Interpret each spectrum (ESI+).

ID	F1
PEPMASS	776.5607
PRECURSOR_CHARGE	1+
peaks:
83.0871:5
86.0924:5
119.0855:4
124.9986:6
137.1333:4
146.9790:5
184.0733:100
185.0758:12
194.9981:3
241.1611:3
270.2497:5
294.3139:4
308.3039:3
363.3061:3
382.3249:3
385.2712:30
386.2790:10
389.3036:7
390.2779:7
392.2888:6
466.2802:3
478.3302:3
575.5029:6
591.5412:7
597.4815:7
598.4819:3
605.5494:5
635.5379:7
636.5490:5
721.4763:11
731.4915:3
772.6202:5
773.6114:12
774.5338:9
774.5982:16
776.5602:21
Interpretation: Composition C45H79NO7P+; not identified further. Class: Glycerophospholipids. Confidence 0.97. Observed at 569 s.
Assigned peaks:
- 124.9986 = C2H6O4P+
- 137.1333 = C10H17+
- 184.0733 = C5H15NO4P+
- 294.3139 = C20H40N+
- 386.2790 = C21H41NO3P+
- 389.3036 = C25H41O3+
- 392.2888 = C20H43NO4P+
- 575.5029 = C37H67O4+
- 605.5494 = C39H73O4+
- 635.5379 = C43H71O3+
- 636.5490 = C39H75NO3P+
- 776.5602 = precursor

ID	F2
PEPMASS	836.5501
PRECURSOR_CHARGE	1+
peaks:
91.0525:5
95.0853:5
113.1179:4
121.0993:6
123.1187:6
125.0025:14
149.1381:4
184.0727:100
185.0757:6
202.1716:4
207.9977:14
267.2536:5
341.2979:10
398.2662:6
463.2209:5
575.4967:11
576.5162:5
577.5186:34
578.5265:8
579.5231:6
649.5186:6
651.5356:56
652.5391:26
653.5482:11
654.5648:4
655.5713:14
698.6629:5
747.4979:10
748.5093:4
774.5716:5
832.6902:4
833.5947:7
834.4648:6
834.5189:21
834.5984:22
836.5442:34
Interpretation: C46H79NO10P+; most likely C46H78NO10P as [M+H]+. No structure assigned. Class: Glycerophospholipids. Confidence 0.92. Observed at 587 s.
Assigned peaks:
- 95.0853 = C7H11+
- 184.0727 = C5H15NO4P+
- 463.2209 = C25H36O6P+
- 577.5186 = C37H69O4+
- 653.5482 = C43H73O4+
- 836.5442 = precursor

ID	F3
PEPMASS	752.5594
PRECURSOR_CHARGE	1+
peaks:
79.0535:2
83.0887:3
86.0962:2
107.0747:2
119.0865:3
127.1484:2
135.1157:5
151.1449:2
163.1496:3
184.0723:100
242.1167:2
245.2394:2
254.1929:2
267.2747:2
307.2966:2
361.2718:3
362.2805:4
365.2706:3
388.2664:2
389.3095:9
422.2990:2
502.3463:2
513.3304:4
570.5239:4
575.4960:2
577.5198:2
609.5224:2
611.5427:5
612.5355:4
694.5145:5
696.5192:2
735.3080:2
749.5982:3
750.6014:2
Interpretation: Tentative composition C43H79NO7P+. Class: Glycerophospholipids. Confidence 0.80. Observed at 590 s.
Assigned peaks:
- 135.1157 = C10H15+
- 184.0723 = C5H15NO4P+
- 570.5239 = C38H68NO2+
- 611.5427 = C41H71O3+
- 694.5145 = C40H73NO6P+

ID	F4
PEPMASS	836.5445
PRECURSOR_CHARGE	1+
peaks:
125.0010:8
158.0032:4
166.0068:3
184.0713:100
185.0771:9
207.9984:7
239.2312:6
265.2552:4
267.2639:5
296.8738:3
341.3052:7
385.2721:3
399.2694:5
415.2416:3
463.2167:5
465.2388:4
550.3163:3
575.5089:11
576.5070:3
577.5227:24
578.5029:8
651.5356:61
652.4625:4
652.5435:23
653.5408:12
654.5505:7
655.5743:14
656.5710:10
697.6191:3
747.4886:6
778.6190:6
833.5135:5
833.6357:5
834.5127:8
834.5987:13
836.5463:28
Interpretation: Fragments are those of a phosphatidylserine. Mass fits PS 40:6, C46H78NO10P, as [M+H]+. Sum composition; the individual chains are not resolved. Observed at 588 s.
Assigned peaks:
- 341.3052 = C21H41O3+
- 399.2694 = C29H35O+
- 465.2388 = C25H38O6P+
- 652.5435 = C39H75NO4P+
- 836.5463 = precursor

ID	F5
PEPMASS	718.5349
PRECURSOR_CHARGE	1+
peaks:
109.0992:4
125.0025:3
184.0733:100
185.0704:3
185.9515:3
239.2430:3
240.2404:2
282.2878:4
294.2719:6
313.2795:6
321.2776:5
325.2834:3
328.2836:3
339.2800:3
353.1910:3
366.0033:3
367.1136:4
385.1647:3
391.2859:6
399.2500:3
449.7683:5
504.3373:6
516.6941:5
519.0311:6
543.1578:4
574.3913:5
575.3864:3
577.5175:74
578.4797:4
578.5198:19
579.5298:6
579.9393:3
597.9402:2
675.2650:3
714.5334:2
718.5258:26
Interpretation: Composition C39H77NO8P+; not identified further. Class: Glycerophospholipids. Confidence 1.00. Observed at 546 s.
Assigned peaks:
- 184.0733 = C5H15NO4P+
- 321.2776 = C21H37O2+
- 577.5175 = C37H69O4+

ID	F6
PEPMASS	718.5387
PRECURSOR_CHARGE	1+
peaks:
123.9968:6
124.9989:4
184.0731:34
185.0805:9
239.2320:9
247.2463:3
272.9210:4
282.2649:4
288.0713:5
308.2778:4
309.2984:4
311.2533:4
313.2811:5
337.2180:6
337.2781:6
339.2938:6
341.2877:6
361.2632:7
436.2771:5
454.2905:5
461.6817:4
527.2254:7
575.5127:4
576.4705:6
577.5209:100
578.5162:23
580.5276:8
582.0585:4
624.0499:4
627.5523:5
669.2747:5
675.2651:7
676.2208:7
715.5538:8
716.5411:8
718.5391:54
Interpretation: Composition C39H77NO8P+; not identified further. Class: Glycerophospholipids. Confidence 1.00. Observed at 548 s.
Assigned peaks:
- 124.9989 = C2H6O4P+
- 184.0731 = C5H15NO4P+
- 185.0805 = C9H13O4+
- 337.2180 = C23H29O2+
- 454.2905 = C21H45NO7P+
- 575.5127 = C34H72O4P+
- 576.4705 = C32H67NO5P+
- 577.5209 = C37H69O4+
- 578.5162 = C36H68NO4+
- 580.5276 = C36H70NO4+
- 718.5391 = precursor

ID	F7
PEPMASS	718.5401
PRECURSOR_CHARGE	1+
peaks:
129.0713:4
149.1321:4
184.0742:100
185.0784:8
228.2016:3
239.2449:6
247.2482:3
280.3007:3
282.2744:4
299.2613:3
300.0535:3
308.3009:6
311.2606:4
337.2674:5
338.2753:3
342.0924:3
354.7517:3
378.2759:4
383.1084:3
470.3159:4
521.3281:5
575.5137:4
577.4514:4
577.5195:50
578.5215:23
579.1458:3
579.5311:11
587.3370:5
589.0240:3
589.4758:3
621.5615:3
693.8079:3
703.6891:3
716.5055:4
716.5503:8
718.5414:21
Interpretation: Composition C39H77NO8P+; not identified further. Class: Glycerophospholipids. Confidence 0.98. Observed at 584 s.
Assigned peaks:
- 577.5195 = C37H69O4+
- 579.5311 = C37H71O4+
- 718.5414 = precursor

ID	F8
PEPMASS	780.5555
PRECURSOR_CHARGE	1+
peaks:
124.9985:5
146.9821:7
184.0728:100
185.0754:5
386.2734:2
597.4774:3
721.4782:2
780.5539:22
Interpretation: C44H79NO8P+; most likely C44H78NO8P as [M+H]+. No structure assigned. Class: Glycerophospholipids. Confidence 0.97. Observed at 562 s.
Assigned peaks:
- 124.9985 = C2H6O4P+
- 184.0728 = C5H15NO4P+
- 780.5539 = precursor

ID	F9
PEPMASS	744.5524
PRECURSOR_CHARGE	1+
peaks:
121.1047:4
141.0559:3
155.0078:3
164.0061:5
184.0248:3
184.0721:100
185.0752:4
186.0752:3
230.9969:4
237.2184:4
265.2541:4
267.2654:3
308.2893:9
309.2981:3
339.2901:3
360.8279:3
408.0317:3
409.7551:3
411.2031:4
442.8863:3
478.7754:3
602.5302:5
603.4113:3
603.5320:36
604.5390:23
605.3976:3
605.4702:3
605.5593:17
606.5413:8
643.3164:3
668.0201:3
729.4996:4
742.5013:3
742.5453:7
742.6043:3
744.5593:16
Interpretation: Composition C41H79NO8P+; not identified further. Class: Glycerophospholipids. Confidence 0.98. Observed at 549 s.
Assigned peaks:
- 184.0721 = C5H15NO4P+
- 603.5320 = C39H71O4+
- 604.5390 = C35H75NO4P+
- 606.5413 = C38H72NO4+
- 744.5593 = precursor

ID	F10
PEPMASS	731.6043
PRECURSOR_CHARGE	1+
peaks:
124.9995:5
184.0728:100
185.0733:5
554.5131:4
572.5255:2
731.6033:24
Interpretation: Lipid: SM 36:1;O2 (C41H83N2O6P, [M+H]+). Observed at 595 s.
Assigned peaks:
- 124.9995 = C2H6O4P+
- 184.0728 = C5H15NO4P+
- 731.6033 = precursor

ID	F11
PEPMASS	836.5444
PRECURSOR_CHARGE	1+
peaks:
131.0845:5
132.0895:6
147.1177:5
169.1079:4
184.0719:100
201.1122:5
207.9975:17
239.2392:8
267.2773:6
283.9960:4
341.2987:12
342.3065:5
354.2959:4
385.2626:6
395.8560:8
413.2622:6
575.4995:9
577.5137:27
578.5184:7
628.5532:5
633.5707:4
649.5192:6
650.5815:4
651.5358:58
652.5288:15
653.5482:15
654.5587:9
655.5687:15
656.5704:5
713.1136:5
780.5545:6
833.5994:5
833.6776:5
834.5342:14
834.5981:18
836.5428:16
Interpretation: Fragments are those of a phosphatidylserine. Mass fits PS 40:6, C46H78NO10P, as [M+H]+. Observed at 577 s.
Assigned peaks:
- 131.0845 = C10H11+
- 147.1177 = C11H15+
- 201.1122 = C10H17O4+
- 283.9960 = C10H7NO7P+
- 575.4995 = C37H67O4+
- 653.5482 = C43H73O4+
- 655.5687 = C43H75O4+
- 836.5428 = precursor

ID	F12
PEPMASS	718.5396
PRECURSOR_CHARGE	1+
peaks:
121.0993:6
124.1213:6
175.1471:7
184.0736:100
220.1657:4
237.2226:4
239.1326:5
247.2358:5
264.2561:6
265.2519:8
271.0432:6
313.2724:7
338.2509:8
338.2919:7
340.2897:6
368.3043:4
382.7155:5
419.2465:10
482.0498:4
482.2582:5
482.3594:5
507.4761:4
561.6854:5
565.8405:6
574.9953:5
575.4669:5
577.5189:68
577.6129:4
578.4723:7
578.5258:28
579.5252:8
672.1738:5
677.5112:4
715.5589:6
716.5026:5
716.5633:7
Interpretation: Composition C39H77NO8P+; not identified further. Class: Glycerophospholipids. Confidence 0.98. Observed at 574 s.
Assigned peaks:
- 175.1471 = C13H19+
- 184.0736 = C5H15NO4P+
- 237.2226 = C16H29O+
- 265.2519 = C18H33O+
- 313.2724 = C19H37O3+
- 482.3594 = C24H53NO6P+
- 507.4761 = C33H63O3+
- 575.4669 = C36H63O5+
- 577.5189 = C37H69O4+
- 578.5258 = C33H73NO4P+
- 677.5112 = C37H74O8P+

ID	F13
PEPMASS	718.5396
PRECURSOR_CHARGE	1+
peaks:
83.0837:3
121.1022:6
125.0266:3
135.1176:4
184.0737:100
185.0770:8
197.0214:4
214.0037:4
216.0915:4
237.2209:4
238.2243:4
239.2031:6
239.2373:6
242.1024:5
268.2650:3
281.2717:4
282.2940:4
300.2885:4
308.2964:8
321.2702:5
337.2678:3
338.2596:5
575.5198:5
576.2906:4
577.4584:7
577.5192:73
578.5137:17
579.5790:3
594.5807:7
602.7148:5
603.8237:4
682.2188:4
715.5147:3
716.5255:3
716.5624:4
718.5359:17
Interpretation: Composition C39H77NO8P+; not identified further. Class: Glycerophospholipids. Confidence 1.00. Observed at 577 s.
Assigned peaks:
- 121.1022 = C9H13+
- 135.1176 = C10H15+
- 184.0737 = C5H15NO4P+
- 239.2373 = C16H31O+
- 242.1024 = C11H16NO5+
- 308.2964 = C20H38NO+
- 577.4584 = C32H66O6P+
- 577.5192 = C37H69O4+
- 578.5137 = C36H68NO4+
- 594.5807 = C38H76NO3+
- 718.5359 = precursor

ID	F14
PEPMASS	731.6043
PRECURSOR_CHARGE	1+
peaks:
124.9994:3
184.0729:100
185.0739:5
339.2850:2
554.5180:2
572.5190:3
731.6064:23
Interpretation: [M+H]+ of SM 36:1;O2, C41H83N2O6P (rule-based lipid annotation). Sum composition; the individual chains are not resolved. Observed at 594 s.
Assigned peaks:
- 184.0729 = C5H15NO4P+
- 731.6064 = precursor

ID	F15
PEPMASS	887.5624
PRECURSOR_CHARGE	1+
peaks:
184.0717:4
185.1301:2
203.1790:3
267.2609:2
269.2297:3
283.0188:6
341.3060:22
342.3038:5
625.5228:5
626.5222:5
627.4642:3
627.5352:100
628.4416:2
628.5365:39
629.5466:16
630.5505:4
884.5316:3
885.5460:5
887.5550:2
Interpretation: C47H84O13P+; most likely C47H83O13P as [M+H]+. No structure assigned. Class: Glycerophospholipids. Confidence 0.96. Observed at 570 s.
Assigned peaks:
- 283.0188 = C8H12O9P+
- 341.3060 = C21H41O3+
- 625.5228 = C41H69O4+
- 627.5352 = C41H71O4+
- 629.5466 = C41H73O4+
- 887.5550 = precursor

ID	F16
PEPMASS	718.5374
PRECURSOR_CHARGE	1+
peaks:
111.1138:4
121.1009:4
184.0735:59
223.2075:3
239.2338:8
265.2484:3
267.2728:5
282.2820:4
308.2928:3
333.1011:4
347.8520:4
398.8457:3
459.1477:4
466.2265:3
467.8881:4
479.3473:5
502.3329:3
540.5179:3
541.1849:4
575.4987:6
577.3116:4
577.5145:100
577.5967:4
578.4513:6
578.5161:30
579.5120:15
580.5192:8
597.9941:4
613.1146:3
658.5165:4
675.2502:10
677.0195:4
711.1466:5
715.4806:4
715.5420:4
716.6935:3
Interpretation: Composition C39H77NO8P+; not identified further. Class: Glycerophospholipids. Confidence 1.00. Observed at 552 s.
Assigned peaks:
- 184.0735 = C5H15NO4P+
- 479.3473 = C25H52O6P+
- 577.5145 = C37H69O4+
- 578.4513 = C31H65NO6P+
- 579.5120 = C33H72O5P+

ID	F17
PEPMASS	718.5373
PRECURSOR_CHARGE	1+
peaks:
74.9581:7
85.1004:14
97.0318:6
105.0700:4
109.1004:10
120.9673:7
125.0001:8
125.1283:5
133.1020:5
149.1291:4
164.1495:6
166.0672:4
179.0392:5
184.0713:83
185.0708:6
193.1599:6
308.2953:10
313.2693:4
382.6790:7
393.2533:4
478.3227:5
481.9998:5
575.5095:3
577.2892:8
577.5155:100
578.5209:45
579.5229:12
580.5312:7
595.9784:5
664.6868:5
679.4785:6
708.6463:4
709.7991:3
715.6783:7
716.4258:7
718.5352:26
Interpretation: Composition C39H77NO8P+; not identified further. Class: Glycerophospholipids. Confidence 1.00. Observed at 550 s.
Assigned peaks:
- 85.1004 = C6H13+
- 105.0700 = C8H9+
- 109.1004 = C8H13+
- 120.9673 = C2H2O4P+
- 125.0001 = C2H6O4P+
- 133.1020 = C10H13+
- 193.1599 = C13H21O+
- 308.2953 = C20H38NO+
- 393.2533 = C23H38O3P+
- 577.5155 = C37H69O4+
- 580.5312 = C36H70NO4+
- 718.5352 = precursor

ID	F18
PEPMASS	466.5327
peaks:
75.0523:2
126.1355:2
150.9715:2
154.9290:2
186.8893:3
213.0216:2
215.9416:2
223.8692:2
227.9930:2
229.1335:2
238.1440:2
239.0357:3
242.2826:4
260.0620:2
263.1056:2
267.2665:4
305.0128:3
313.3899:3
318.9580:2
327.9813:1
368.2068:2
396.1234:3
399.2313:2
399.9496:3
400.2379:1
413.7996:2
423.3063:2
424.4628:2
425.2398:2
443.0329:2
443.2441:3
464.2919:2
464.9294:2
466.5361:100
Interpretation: Unknown. Observed at 549 s.

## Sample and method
MS platform: maXis
Run type: pooled QC
Project: CalTech murine model autism study
Accession: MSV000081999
